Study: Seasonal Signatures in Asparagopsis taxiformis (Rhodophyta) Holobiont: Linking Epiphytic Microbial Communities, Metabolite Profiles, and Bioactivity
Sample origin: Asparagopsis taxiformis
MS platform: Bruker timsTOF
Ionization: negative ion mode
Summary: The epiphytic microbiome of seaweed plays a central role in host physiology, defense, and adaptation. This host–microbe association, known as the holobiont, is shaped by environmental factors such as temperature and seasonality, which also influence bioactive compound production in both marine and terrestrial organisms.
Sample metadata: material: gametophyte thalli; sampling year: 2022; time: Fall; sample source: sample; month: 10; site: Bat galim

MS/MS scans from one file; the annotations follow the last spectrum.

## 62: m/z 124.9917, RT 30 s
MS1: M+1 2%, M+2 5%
(106.9817,493) [C2H3O3S- loss of H2O]
(122.9775,52)
(124.9917,1000) [C2H5O4S- (precursor)]
## 410: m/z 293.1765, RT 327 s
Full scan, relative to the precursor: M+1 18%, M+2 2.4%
(188.9405,51)
(192.1161,61)
(220.1475,468) [C14H20O2-•]
(221.1548,1000) [C14H21O2- loss of C3H4O2]
(222.1587,79)
(236.1064,422) [C13H16O4-•]
(237.1068,60)
## 419: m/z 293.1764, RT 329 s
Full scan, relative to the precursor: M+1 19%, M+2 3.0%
(177.0894,28)
(188.9412,35)
(192.1149,49)
(193.1577,20)
(205.1260,24)
(217.0880,21)
(220.1476,853) [C14H20O2-•]
(221.1551,1000) [C14H21O2- loss of C3H4O2]
(222.1585,191)
(236.1062,708) [C13H16O4-•]
(237.1067,45)
(237.1102,45)
## 538: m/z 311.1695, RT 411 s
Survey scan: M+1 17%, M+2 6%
(183.0121,158) [C8H7O3S-]
(188.9427,73)
(206.9526,62)
(311.1686,1000) [C17H27O3S- (precursor)]
## 580: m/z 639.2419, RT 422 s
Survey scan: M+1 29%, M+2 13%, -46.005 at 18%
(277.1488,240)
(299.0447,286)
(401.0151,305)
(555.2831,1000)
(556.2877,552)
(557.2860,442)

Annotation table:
62 (124.9917): Ion C2H5O4S-, likely [M-H]- of C2H6O4S; structure open.
Possible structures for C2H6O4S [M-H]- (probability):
- Isethionic acid, O=S(=O)(O)CCO: 0.50
- 1-hydroxyethane-1-sulfonic acid, CC(O)S(=O)(=O)O: 0.05
- not listed: 0.45
410 (293.1765): Composition C17H25O4-; not identified further.
419 (293.1764): Composition C17H25O4-; not identified further.
538 (311.1695): Ion C17H27O3S-, likely [M-H]- of C17H28O3S; structure open.
Possible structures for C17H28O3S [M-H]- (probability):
- 4-undecan-3-ylbenzenesulfonic acid, CCCCCCCCC(CC)c1ccc(S(=O)(=O)O)cc1: 0.11
- 4-undecylbenzenesulfonic acid, CCCCCCCCCCCc1ccc(S(=O)(=O)O)cc1: 0.09
- 4-undecan-2-ylbenzenesulfonic acid, CCCCCCCCCC(C)c1ccc(S(=O)(=O)O)cc1: 0.05
- C11-LAS, CCCCCCC(CCCC)c1ccc(S(=O)(=O)O)cc1: 0.04
- not listed: 0.71
580 (639.2419): Unassigned.
